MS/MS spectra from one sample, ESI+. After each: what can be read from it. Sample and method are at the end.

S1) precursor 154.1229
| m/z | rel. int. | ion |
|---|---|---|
| 154.1230 | 100 | C9H16NO+ precursor |
| 137.0963 | 10 | C9H13O+ (NH3 lost) |
| 136.1123 | 7 | C9H14N+ (H2O lost) |
| 136.0760 | 10 |  |
| 131.9744 | 6 |  |
| 119.0857 | 10 | C9H11+ (H2O + NH3 lost) |
| 113.9639 | 16 |  |
| 111.0807 | 4 | C7H11O+ (C2H5N lost) |
| 109.1014 | 24 | C8H13+ (CH3NO lost) |
| 108.0809 | 4 | C7H10N+ (C2H6O lost) |
| 95.0857 | 6 | C7H11+ (C2H5NO lost) |
| 95.0494 | 5 | C6H7O+ (C3H9N lost) |
| 93.0701 | 9 | C7H9+ (C2H7NO lost) |
| 91.0545 | 15 | C7H7+ (C2H9NO lost) |
| 90.9479 | 3 |  |
| 81.0703 | 4 | C6H9+ (C3H7NO lost) |
| 72.9375 | 8 |  |
| 70.0655 | 4 | C4H8N+ (C5H8O lost) |
| 69.0703 | 11 | C5H9+ (C4H7NO lost) |
| 67.0547 | 21 | C5H7+ (C4H9NO lost) |
| 56.0501 | 70 | C3H6N+ (C6H10O lost) |
| 55.0548 | 3 | C4H7+ (C5H9NO lost) |
Composition C9H16NO+; not identified further. Retention time: 2.6 min.

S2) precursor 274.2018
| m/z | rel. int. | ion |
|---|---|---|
| 274.2016 | 100 | C14H28NO4+ precursor |
| 238.1801 | 15 | C14H24NO2+ (2 H2O lost) |
| 238.0538 | 5 |  |
| 210.1863 | 4 | C13H24NO+ (CH2O2 + H2O lost) |
| 131.0489 | 4 | C9H7O+ |
| 112.0760 | 17 | C6H10NO+ |
| 103.9782 | 5 |  |
| 103.0539 | 4 | C8H7+ |
| 101.0598 | 19 | C5H9O2+ |
| 83.0495 | 4 | C5H7O+ |
| 70.0658 | 4 | C4H8N+ |
Best ion formula, uncertain: C14H28NO4+. Retention time: 2.7 min.

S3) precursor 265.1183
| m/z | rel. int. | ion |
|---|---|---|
| 237.1238 | 9 | C12H17N2O3+ (CO lost) |
| 227.0472 | 3 |  |
| 220.9901 | 3 |  |
| 202.0871 | 11 | C12H12NO2+ (CH5NO2 lost) |
| 192.1021 | 62 | C11H14NO2+ (C2H3NO2 lost) |
| 175.0853 | 2 |  |
| 174.0917 | 3 |  |
| 143.8734 | 2 |  |
| 139.0394 | 5 | C7H7O3+ |
| 136.0760 | 100 | C8H10NO+ |
| 127.0393 | 3 |  |
| 119.0496 | 3 |  |
| 91.0545 | 3 |  |
| 89.0601 | 4 | C4H9O2+ |
| 87.0441 | 4 |  |
| 75.0155 | 2 |  |
| 74.0605 | 4 |  |
Composition C13H17N2O4+; not identified further. Class: Carboxylic acids and derivatives. Retention time: 2.7 min.

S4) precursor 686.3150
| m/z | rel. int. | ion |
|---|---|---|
| 403.1597 | 6 |  |
| 267.1344 | 18 |  |
| 265.1190 | 14 |  |
| 257.1248 | 22 | C10H17N4O4+ |
| 247.1098 | 5 |  |
| 240.0978 | 38 | C10H14N3O4+ |
| 239.1139 | 30 |  |
| 222.0884 | 6 | C10H12N3O3+ |
| 212.1032 | 7 | C9H14N3O3+ |
| 211.1186 | 16 |  |
| 192.1024 | 14 | C11H14NO2+ |
| 166.0862 | 7 | C9H12NO2+ |
| 146.0925 | 26 | C5H12N3O2+ |
| 136.0759 | 100 | C8H10NO+ |
| 129.0660 | 41 | C5H9N2O2+ |
| 128.0817 | 34 | C5H10N3O+ |
| 127.0870 | 6 | C6H11N2O+ |
| 101.0711 | 26 | C4H9N2O+ |
| 84.0445 | 31 | C4H6NO+ |
| 83.0606 | 9 | C4H7N2+ |
| 74.0602 | 5 | C3H8NO+ |
| 70.0656 | 74 | C4H8N+ |
Ion C32H44N7O10+, likely [M+H]+ of C32H43N7O10; structure open. Class: Polypeptides. Retention time: 2.8 min.
Structure candidates for C32H43N7O10 [M+H]+, most likely first: 0.21 CC(O)C(NC(=O)C(Cc1ccc(O)cc1)NC(=O)C(CCC(N)=O)NC(=O)C(N)CCC(N)=O)C(=O)NC(Cc1ccccc1)C(=O)O (in silico); 0.79 not listed

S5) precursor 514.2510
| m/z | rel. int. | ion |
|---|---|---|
| 514.2535 | 2 | C22H36N5O9+ precursor |
| 383.1586 | 4 |  |
| 365.1462 | 7 | C16H21N4O6+ |
| 298.1754 | 2 |  |
| 280.1656 | 11 | C14H22N3O3+ |
| 254.1136 | 9 | C11H16N3O4+ |
| 250.1189 | 5 | C12H16N3O3+ |
| 217.0823 | 4 | C8H13N2O5+ |
| 201.1240 | 5 | C9H17N2O3+ |
| 199.0718 | 8 | C8H11N2O4+ |
| 189.0877 | 5 | C7H13N2O4+ |
| 185.0924 | 25 | C8H13N2O3+ |
| 173.1291 | 13 | C8H17N2O2+ |
| 171.0770 | 8 | C7H11N2O3+ |
| 167.0819 | 44 | C8H11N2O2+ |
| 157.0975 | 25 | C7H13N2O2+ |
| 139.0868 | 4 |  |
| 126.0550 | 4 | C6H8NO2+ |
| 102.0552 | 4 |  |
| 86.0967 | 34 | C5H12N+ |
| 70.0656 | 100 | C4H8N+ |
| 60.0449 | 4 |  |
Ion C22H36N5O9+, likely [M+H]+ of C22H35N5O9; structure open. Class: Carboxylic acids and derivatives. Retention time: 2.8 min.

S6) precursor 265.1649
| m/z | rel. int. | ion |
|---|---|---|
| 247.0610 | 5 |  |
| 237.0718 | 3 |  |
| 219.0659 | 4 |  |
| 176.0449 | 19 |  |
| 141.0307 | 3 |  |
| 133.0863 | 8 | C6H13O3+ |
| 101.0601 | 31 | C5H9O2+ |
| 89.0599 | 30 | C4H9O2+ |
| 87.0442 | 100 | C4H7O2+ |
| 59.0498 | 16 | C3H7O+ |
| 58.8920 | 3 |  |
Composition C12H25O6+; not identified further. Retention time: 3.0 min.
Structure candidates, most likely first: 0.33 18-Crown-6, C1COCCOCCOCCOCCOCCO1 as [M+H]+; 0.05 Hexaethylene glycol, OCCOCCOCCOCCOCCOCCO as [M+H-H2O]+; 0.04 1-ethoxy-1-methoxypropan-2-one, CCOC(OC)C(C)=O as [2M+H]+; 0.58 not listed

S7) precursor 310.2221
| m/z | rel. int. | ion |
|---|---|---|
| 310.2255 | 23 | C14H32NO6+ precursor |
| 191.1290 | 5 | C9H19O4+ |
| 177.1118 | 3 |  |
| 168.2059 | 3 |  |
| 147.1014 | 6 | C7H15O3+ |
| 133.0862 | 37 | C6H13O3+ |
| 116.9266 | 3 |  |
| 108.0919 | 3 |  |
| 103.0753 | 5 | C5H11O2+ |
| 102.0916 | 3 |  |
| 102.0630 | 4 |  |
| 101.0599 | 57 | C5H9O2+ |
| 89.0598 | 90 | C4H9O2+ |
| 88.0475 | 4 |  |
| 87.0442 | 100 | C4H7O2+ |
| 81.0699 | 3 |  |
| 73.0287 | 3 |  |
| 70.0655 | 5 |  |
| 65.9538 | 2 |  |
| 59.0497 | 21 | C3H7O+ |
Ion C14H32NO6+, likely [M+NH4]+ of C14H28O6; structure open. Class: Organooxygen compounds. Retention time: 3.1 min.
Structure candidates for C14H28O6 [M+NH4]+, most likely first: 0.06 C1COCCCOCCOCCOCCOCCOC1 (in silico); 0.06 C1COCCOCCCOCCOCCOCCOC1 (in silico); 0.06 2,3-dimethyl-1,4,7,10,13,16-hexaoxacyclooctadecane, CC1OCCOCCOCCOCCOCCOC1C; 0.03 CC1COCC(C)OCCOCCOCCOCCO1 (in silico); 0.79 not listed

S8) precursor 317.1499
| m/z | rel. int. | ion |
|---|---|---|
| 317.1496 | 100 | C17H21N2O4+ precursor |
| 299.1378 | 12 |  |
| 271.1435 | 13 | C16H19N2O2+ (CH2O2 lost) |
| 205.7626 | 3 |  |
| 126.0915 | 14 | C7H12NO+ |
| 124.0760 | 5 | C7H10NO+ |
| 120.0809 | 13 | C8H10N+ |
| 108.0809 | 3 | C7H10N+ |
| 91.9131 | 10 |  |
| 69.0339 | 3 | C4H5O+ |
| 68.0499 | 3 | C4H6N+ |
| 50.9771 | 2 |  |
Composition C17H21N2O4+; not identified further. Retention time: 3.5 min.

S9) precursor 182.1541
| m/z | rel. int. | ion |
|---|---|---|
| 182.1540 | 100 | C11H20NO+ precursor |
| 176.9802 | 10 |  |
| 155.9747 | 3 |  |
| 140.1068 | 3 | C8H14NO+ (C3H6 lost) |
| 135.1171 | 3 | C10H15+ (CH5NO lost) |
| 123.0803 | 6 | C8H11O+ (C3H9N lost) |
| 123.0441 | 7 |  |
| 121.1012 | 5 | C9H13+ (C2H7NO lost) |
| 119.0856 | 3 | C9H11+ (C2H9NO lost) |
| 113.9634 | 3 |  |
| 105.0695 | 3 | C8H9+ (C3H11NO lost) |
| 95.0855 | 7 | C7H11+ (C4H9NO lost) |
| 95.0492 | 3 | C6H7O+ (C5H13N lost) |
| 93.0698 | 6 | C7H9+ (C4H11NO lost) |
| 91.0544 | 3 | C7H7+ (C4H13NO lost) |
| 84.0809 | 6 | C5H10N+ (C6H10O lost) |
| 81.0701 | 20 | C6H9+ |
| 72.0811 | 3 | C4H10N+ |
| 70.0654 | 9 | C4H8N+ |
| 69.0702 | 6 | C5H9+ |
| 67.0545 | 8 | C5H7+ |
| 56.0500 | 21 | C3H6N+ |
Composition C11H20NO+; not identified further. Retention time: 3.5 min.

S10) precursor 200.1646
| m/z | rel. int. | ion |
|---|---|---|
| 200.1649 | 34 | C11H22NO2+ precursor |
| 190.2286 | 5 |  |
| 182.1542 | 100 | C11H20NO+ (H2O lost) |
| 176.9809 | 27 |  |
| 135.1170 | 6 | C10H15+ (CH7NO2 lost) |
| 121.1014 | 8 | C9H13+ (C2H9NO2 lost) |
| 113.0807 | 5 |  |
| 107.0860 | 5 | C8H11+ (C3H11NO2 lost) |
| 100.0760 | 8 | C5H10NO+ |
| 97.0649 | 38 | C6H9O+ |
| 95.0858 | 29 | C7H11+ |
| 93.0700 | 8 | C7H9+ |
| 85.0651 | 7 | C5H9O+ |
| 84.0810 | 7 | C5H10N+ |
| 83.0857 | 5 | C6H11+ |
| 81.0702 | 21 | C6H9+ |
| 79.0545 | 5 | C6H7+ |
| 74.0967 | 40 | C4H12N+ |
| 71.0496 | 35 | C4H7O+ |
| 69.0702 | 26 | C5H9+ |
| 67.0548 | 18 | C5H7+ |
| 56.0500 | 7 | C3H6N+ |
Ion C11H22NO2+, likely [M+H]+ of C11H21NO2; structure open. Retention time: 3.5 min.
Structure candidates, most likely first: 0.25 11-iminoundecanoic acid, N=CCCCCCCCCCC(=O)O as [M+H]+; 0.08 11-amino-10-hydroxyundecanoic acid, NCC(O)CCCCCCCCC(=O)O as [M+H-H2O]+; 0.67 not listed

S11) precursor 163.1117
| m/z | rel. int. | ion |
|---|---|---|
| 163.1117 | 100 | C11H15O+ precursor |
| 145.1014 | 45 | C11H13+ (H2O lost) |
| 140.0300 | 23 |  |
| 139.9822 | 27 |  |
| 135.1172 | 33 | C10H15+ (CO lost) |
| 135.0808 | 14 | C9H11O+ (C2H4 lost) |
| 131.9743 | 10 |  |
| 121.1017 | 9 | C9H13+ (C2H2O lost) |
| 121.0652 | 18 | C8H9O+ (C3H6 lost) |
| 119.0856 | 15 | C9H11+ (C2H4O lost) |
| 117.0699 | 22 | C9H9+ (C2H6O lost) |
| 116.9663 | 10 |  |
| 107.0857 | 36 | C8H11+ (C3H4O lost) |
| 107.0493 | 15 | C7H7O+ (C4H8 lost) |
| 105.0698 | 18 | C8H9+ (C3H6O lost) |
| 95.0857 | 14 | C7H11+ (C4H4O lost) |
| 95.0493 | 6 | C6H7O+ (C5H8 lost) |
| 93.0700 | 47 | C7H9+ (C4H6O lost) |
| 91.0544 | 11 | C7H7+ (C4H8O lost) |
| 81.0701 | 13 | C6H9+ (C5H6O lost) |
| 79.0545 | 27 | C6H7+ (C5H8O lost) |
| 67.0547 | 9 | C5H7+ (C6H8O lost) |
Composition C11H15O+; not identified further. Retention time: 3.9 min.

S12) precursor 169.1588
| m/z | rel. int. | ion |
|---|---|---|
| 169.1592 | 10 | C11H21O+ precursor |
| 151.1484 | 16 | C11H19+ (H2O lost) |
| 146.9615 | 19 |  |
| 141.0547 | 5 |  |
| 128.9509 | 29 |  |
| 123.1166 | 5 | C9H15+ (C2H6O lost) |
| 123.0806 | 4 |  |
| 111.0442 | 9 |  |
| 109.1014 | 29 | C8H13+ (C3H8O lost) |
| 109.0649 | 15 |  |
| 97.1014 | 13 | C7H13+ (C4H8O lost) |
| 95.0856 | 45 | C7H11+ (C4H10O lost) |
| 91.9110 | 5 |  |
| 85.0650 | 10 | C5H9O+ (C6H12 lost) |
| 81.0699 | 16 | C6H9+ (C5H12O lost) |
| 73.0651 | 5 | C4H9O+ (C7H12 lost) |
| 71.0496 | 9 | C4H7O+ (C7H14 lost) |
| 69.0702 | 11 | C5H9+ |
| 67.0546 | 13 | C5H7+ |
| 57.0704 | 6 | C4H9+ |
| 57.0340 | 100 | C3H5O+ |
| 55.0547 | 10 | C4H7+ |
Ion C11H21O+, likely [M+H]+ of C11H20O; structure open. Retention time: 4.4 min.

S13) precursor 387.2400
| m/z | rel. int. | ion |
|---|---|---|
| 387.2389 | 31 | C20H35O7+ precursor |
| 245.1385 | 4 |  |
| 227.1292 | 4 | C12H19O4+ |
| 199.1329 | 5 | C11H19O3+ |
| 189.1123 | 52 | C9H17O4+ |
| 171.1015 | 14 | C9H15O3+ |
| 153.0915 | 6 | C9H13O2+ |
| 143.1063 | 5 | C8H15O2+ |
| 135.0804 | 7 | C9H11O+ |
| 125.0961 | 100 | C8H13O+ |
| 107.0856 | 34 | C8H11+ |
| 97.1013 | 95 | C7H13+ |
| 93.0698 | 6 | C7H9+ |
| 85.0289 | 4 |  |
| 83.0857 | 38 | C6H11+ |
| 83.0494 | 5 | C5H7O+ |
| 81.0700 | 11 | C6H9+ |
| 79.0546 | 27 | C6H7+ |
| 69.0703 | 7 | C5H9+ |
| 69.0338 | 5 | C4H5O+ |
| 67.0548 | 12 | C5H7+ |
| 55.0548 | 41 | C4H7+ |
Composition C20H35O7+; not identified further. Retention time: 4.4 min.

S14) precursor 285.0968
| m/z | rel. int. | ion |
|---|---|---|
| 285.0972 | 37 | C13H17O7+ precursor |
| 165.0557 | 7 | C9H9O3+ |
| 141.0546 | 30 | C7H9O3+ |
| 139.0388 | 8 | C7H7O3+ |
| 127.0390 | 49 | C6H7O3+ |
| 125.0601 | 7 | C7H9O2+ |
| 125.0234 | 12 | C6H5O3+ |
| 113.0596 | 9 | C6H9O2+ |
| 111.0441 | 30 | C6H7O2+ |
| 109.0287 | 91 | C6H5O2+ |
| 99.0441 | 31 | C5H7O2+ |
| 97.0286 | 37 | C5H5O2+ |
| 95.0494 | 13 | C6H7O+ |
| 87.0444 | 8 | C4H7O2+ |
| 85.0288 | 14 | C4H5O2+ |
| 83.0493 | 8 | C5H7O+ |
| 81.0337 | 100 | C5H5O+ |
| 75.0445 | 8 | C3H7O2+ |
| 71.0495 | 25 | C4H7O+ |
| 69.0699 | 8 | C5H9+ |
| 69.0339 | 38 | C4H5O+ |
| 53.0392 | 11 | C4H5+ |
Best ion formula, uncertain: C13H17O7+. Retention time: 4.8 min.

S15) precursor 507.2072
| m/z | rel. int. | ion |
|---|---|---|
| 173.0802 | 9 | C8H13O4+ |
| 159.0653 | 10 | C7H11O4+ |
| 155.0702 | 72 | C8H11O3+ |
| 141.0548 | 100 | C7H9O3+ |
| 139.0393 | 33 | C7H7O3+ |
| 127.0755 | 9 | C7H11O2+ |
| 127.0390 | 26 | C6H7O3+ |
| 125.0600 | 36 | C7H9O2+ |
| 113.0598 | 33 | C6H9O2+ |
| 111.0440 | 43 | C6H7O2+ |
| 109.0287 | 50 | C6H5O2+ |
| 99.0442 | 59 | C5H7O2+ |
| 97.0648 | 9 | C6H9O+ |
| 97.0286 | 14 | C5H5O2+ |
| 95.0494 | 34 | C6H7O+ |
| 87.0442 | 22 | C4H7O2+ |
| 85.0650 | 10 | C5H9O+ |
| 85.0286 | 34 | C4H5O2+ |
| 81.0340 | 58 | C5H5O+ |
| 75.0444 | 24 | C3H7O2+ |
| 71.0495 | 23 | C4H7O+ |
| 69.0339 | 12 | C4H5O+ |
Composition C22H35O13+; not identified further. Retention time: 4.9 min.

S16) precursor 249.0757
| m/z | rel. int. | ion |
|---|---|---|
| 249.0759 | 100 | C13H13O5+ precursor |
| 221.0812 | 28 | C12H13O4+ (CO lost) |
| 217.0501 | 53 | C12H9O4+ (CH4O lost) |
| 207.0654 | 27 | C11H11O4+ (C2H2O lost) |
| 191.0343 | 30 | C10H7O4+ (C3H6O lost) |
| 189.0546 | 65 | C11H9O3+ (C2H4O2 lost) |
| 161.0598 | 44 | C10H9O2+ (C3H4O3 lost) |
| 147.0442 | 24 | C9H7O2+ |
| 141.0550 | 32 | C7H9O3+ |
| 139.0394 | 23 | C7H7O3+ |
| 137.0604 | 24 | C8H9O2+ |
| 137.0236 | 26 | C7H5O3+ |
| 133.0651 | 29 | C9H9O+ |
| 125.0599 | 22 | C7H9O2+ |
| 111.0443 | 44 | C6H7O2+ |
| 109.0287 | 58 | C6H5O2+ |
| 99.0442 | 28 | C5H7O2+ |
| 97.0286 | 24 | C5H5O2+ |
| 95.0491 | 21 | C6H7O+ |
| 87.0443 | 50 | C4H7O2+ |
| 81.0337 | 66 | C5H5O+ |
| 59.0496 | 57 | C3H7O+ |
Composition C13H13O5+; not identified further. Retention time: 4.9 min.

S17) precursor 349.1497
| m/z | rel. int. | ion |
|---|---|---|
| 249.0766 | 15 | C13H13O5+ |
| 197.0810 | 34 | C10H13O4+ |
| 155.0706 | 61 | C8H11O3+ |
| 141.0550 | 50 | C7H9O3+ |
| 129.0548 | 45 | C6H9O3+ |
| 127.0390 | 15 | C6H7O3+ |
| 125.0597 | 76 | C7H9O2+ |
| 115.0394 | 16 | C5H7O3+ |
| 113.0599 | 51 | C6H9O2+ |
| 111.0441 | 70 | C6H7O2+ |
| 109.0287 | 41 | C6H5O2+ |
| 99.0444 | 77 | C5H7O2+ |
| 97.0648 | 44 | C6H9O+ |
| 97.0285 | 40 | C5H5O2+ |
| 95.0494 | 50 | C6H7O+ |
| 87.0443 | 41 | C4H7O2+ |
| 85.0288 | 51 | C4H5O2+ |
| 81.0337 | 100 | C5H5O+ |
| 75.0444 | 46 | C3H7O2+ |
| 71.0496 | 38 | C4H7O+ |
| 69.0340 | 16 | C4H5O+ |
| 59.0498 | 17 | C3H7O+ |
Composition C15H25O9+; not identified further. Retention time: 5.1 min.

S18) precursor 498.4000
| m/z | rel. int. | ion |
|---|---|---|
| 463.3599 | 14 |  |
| 373.1929 | 9 |  |
| 283.1752 | 17 | C12H27O7+ |
| 202.0509 | 8 |  |
| 177.1113 | 9 |  |
| 133.0861 | 46 | C6H13O3+ |
| 125.1334 | 9 | C9H17+ |
| 112.8681 | 7 |  |
| 111.1172 | 24 | C8H15+ |
| 109.1012 | 8 | C8H13+ |
| 97.1013 | 16 | C7H13+ |
| 89.0599 | 100 | C4H9O2+ |
| 83.0861 | 14 | C6H11+ |
| 69.0704 | 18 | C5H9+ |
Ion C25H56NO8+, likely [M+NH4]+ of C25H52O8; structure open. Retention time: 5.3 min.
Structure candidates for C25H52O8 [M+NH4]+, most likely first: 0.08 CCCCCCCCCCCC(O)COCCOCCOCCOCCOCCOCCO (in silico); 0.05 CCCCCCCCCCC(O)CCOCCOCCOCCOCCOCCOCCO (in silico); 0.87 not listed

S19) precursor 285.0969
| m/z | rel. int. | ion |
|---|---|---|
| 285.0970 | 34 | C13H17O7+ precursor |
| 177.0544 | 8 | C10H9O3+ |
| 161.0601 | 8 | C10H9O2+ |
| 141.0550 | 21 | C7H9O3+ |
| 135.0442 | 6 | C8H7O2+ |
| 127.0392 | 50 | C6H7O3+ |
| 125.0233 | 9 | C6H5O3+ |
| 123.0441 | 7 | C7H7O2+ |
| 113.0596 | 7 | C6H9O2+ |
| 111.0443 | 31 | C6H7O2+ |
| 109.0287 | 100 | C6H5O2+ |
| 107.0495 | 14 | C7H7O+ |
| 99.0438 | 29 | C5H7O2+ |
| 97.0286 | 28 | C5H5O2+ |
| 95.0493 | 18 | C6H7O+ |
| 85.0287 | 25 | C4H5O2+ |
| 81.0338 | 80 | C5H5O+ |
| 75.0444 | 8 | C3H7O2+ |
| 71.0495 | 27 | C4H7O+ |
| 69.0339 | 37 | C4H5O+ |
| 59.0497 | 7 | C3H7O+ |
| 53.0392 | 8 | C4H5+ |
Best ion formula, uncertain: C13H17O7+. Retention time: 5.3 min.

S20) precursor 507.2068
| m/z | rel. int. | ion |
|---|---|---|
| 331.1394 | 8 | C15H23O8+ |
| 173.0812 | 25 | C8H13O4+ |
| 159.0660 | 11 | C7H11O4+ |
| 155.0707 | 53 | C8H11O3+ |
| 141.0549 | 100 | C7H9O3+ |
| 139.0393 | 39 | C7H7O3+ |
| 127.0393 | 25 | C6H7O3+ |
| 125.0600 | 41 | C7H9O2+ |
| 113.0599 | 42 | C6H9O2+ |
| 111.0446 | 41 | C6H7O2+ |
| 109.0287 | 62 | C6H5O2+ |
| 99.0440 | 64 | C5H7O2+ |
| 97.0648 | 12 | C6H9O+ |
| 97.0286 | 23 | C5H5O2+ |
| 95.0492 | 29 | C6H7O+ |
| 89.0598 | 10 | C4H9O2+ |
| 87.0442 | 11 | C4H7O2+ |
| 85.0286 | 30 | C4H5O2+ |
| 81.0338 | 69 | C5H5O+ |
| 75.0443 | 9 | C3H7O2+ |
| 71.0496 | 25 | C4H7O+ |
| 69.0340 | 8 | C4H5O+ |
Composition C22H35O13+; not identified further. Retention time: 5.4 min.

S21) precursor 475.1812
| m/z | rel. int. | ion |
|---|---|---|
| 475.1848 | 10 | C21H31O12+ precursor |
| 388.7074 | 8 |  |
| 280.0056 | 8 |  |
| 159.0654 | 14 | C7H11O4+ |
| 155.0711 | 28 | C8H11O3+ |
| 141.0547 | 100 | C7H9O3+ |
| 139.0390 | 9 | C7H7O3+ |
| 127.0391 | 45 | C6H7O3+ |
| 125.0602 | 10 | C7H9O2+ |
| 123.0441 | 8 | C7H7O2+ |
| 113.0598 | 42 | C6H9O2+ |
| 111.0448 | 42 | C6H7O2+ |
| 109.0287 | 89 | C6H5O2+ |
| 99.0443 | 45 | C5H7O2+ |
| 97.0286 | 32 | C5H5O2+ |
| 95.0492 | 32 | C6H7O+ |
| 87.0445 | 9 | C4H7O2+ |
| 85.0287 | 32 | C4H5O2+ |
| 81.0338 | 74 | C5H5O+ |
| 75.0445 | 10 | C3H7O2+ |
| 71.0495 | 11 | C4H7O+ |
| 69.0338 | 14 | C4H5O+ |
Best ion formula, uncertain: C21H31O12+. This ion alone may not settle the call. Retention time: 5.4 min.

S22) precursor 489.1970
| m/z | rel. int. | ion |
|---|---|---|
| 299.1144 | 17 | C14H19O7+ |
| 159.0654 | 18 | C7H11O4+ |
| 155.0702 | 42 | C8H11O3+ |
| 141.0548 | 100 | C7H9O3+ |
| 139.0393 | 26 | C7H7O3+ |
| 127.0758 | 26 | C7H11O2+ |
| 127.0394 | 23 | C6H7O3+ |
| 125.0602 | 26 | C7H9O2+ |
| 125.0240 | 8 | C6H5O3+ |
| 113.0597 | 53 | C6H9O2+ |
| 111.0444 | 49 | C6H7O2+ |
| 109.0287 | 82 | C6H5O2+ |
| 99.0442 | 48 | C5H7O2+ |
| 97.0286 | 26 | C5H5O2+ |
| 95.0495 | 34 | C6H7O+ |
| 87.0444 | 9 | C4H7O2+ |
| 85.0288 | 33 | C4H5O2+ |
| 81.0338 | 84 | C5H5O+ |
| 75.0445 | 20 | C3H7O2+ |
| 71.0495 | 40 | C4H7O+ |
| 69.0341 | 8 | C4H5O+ |
| 55.0184 | 8 | C3H3O+ |
Best ion formula, uncertain: C22H33O12+. Retention time: 5.4 min.

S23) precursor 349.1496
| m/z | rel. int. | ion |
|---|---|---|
| 197.0819 | 26 | C10H13O4+ |
| 155.0702 | 46 | C8H11O3+ |
| 147.0654 | 23 | C6H11O4+ |
| 141.0548 | 47 | C7H9O3+ |
| 129.0549 | 36 | C6H9O3+ |
| 127.0756 | 23 | C7H11O2+ |
| 125.0599 | 68 | C7H9O2+ |
| 115.0392 | 30 | C5H7O3+ |
| 113.0600 | 38 | C6H9O2+ |
| 111.0441 | 41 | C6H7O2+ |
| 109.0285 | 36 | C6H5O2+ |
| 99.0442 | 55 | C5H7O2+ |
| 97.0649 | 33 | C6H9O+ |
| 95.0493 | 33 | C6H7O+ |
| 87.0444 | 30 | C4H7O2+ |
| 85.0287 | 47 | C4H5O2+ |
| 81.0338 | 100 | C5H5O+ |
| 75.0443 | 26 | C3H7O2+ |
| 71.0495 | 29 | C4H7O+ |
| 69.0339 | 31 | C4H5O+ |
| 59.0497 | 33 | C3H7O+ |
| 55.0184 | 13 | C3H3O+ |
Composition C15H25O9+; not identified further. Retention time: 5.6 min.

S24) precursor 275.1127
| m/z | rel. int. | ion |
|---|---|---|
| 155.0703 | 45 | C8H11O3+ |
| 141.0551 | 51 | C7H9O3+ |
| 127.0752 | 22 | C7H11O2+ |
| 125.0599 | 66 | C7H9O2+ |
| 115.0396 | 13 | C5H7O3+ |
| 113.0600 | 17 | C6H9O2+ |
| 113.0236 | 53 | C5H5O3+ |
| 111.0443 | 13 | C6H7O2+ |
| 109.0281 | 19 | C6H5O2+ |
| 99.0443 | 40 | C5H7O2+ |
| 97.0285 | 17 | C5H5O2+ |
| 95.0491 | 57 | C6H7O+ |
| 87.0441 | 13 | C4H7O2+ |
| 85.0287 | 50 | C4H5O2+ |
| 81.0338 | 58 | C5H5O+ |
| 75.0442 | 16 | C3H7O2+ |
| 73.0652 | 19 | C4H9O+ |
| 71.0497 | 15 | C4H7O+ |
| 71.0131 | 81 | C3H3O2+ |
| 67.0548 | 14 | C5H7+ |
| 59.0496 | 100 | C3H7O+ |
| 55.0184 | 12 | C3H3O+ |
Best ion formula, uncertain: C12H19O7+. Retention time: 5.8 min.

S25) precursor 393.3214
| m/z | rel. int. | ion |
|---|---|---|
| 239.1503 | 9 | C10H23O6+ |
| 177.1122 | 9 |  |
| 176.1290 | 4 |  |
| 133.0861 | 47 |  |
| 97.1016 | 8 | C7H13+ |
| 89.0598 | 100 |  |
| 85.1014 | 46 | C6H13+ |
| 76.9995 | 4 |  |
| 71.0860 | 52 | C5H11+ |
| 57.0704 | 55 | C4H9+ |
Composition C21H45O6+; not identified further. Class: Organooxygen compounds. Retention time: 6.4 min.

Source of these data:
Organism or sample type: Homo sapiens
Mass spectrometer: Q Exactive
Run details: extract: 80% methanol; material: saliva; time: 19:00 h
Project: SEED - Saliva Dataset
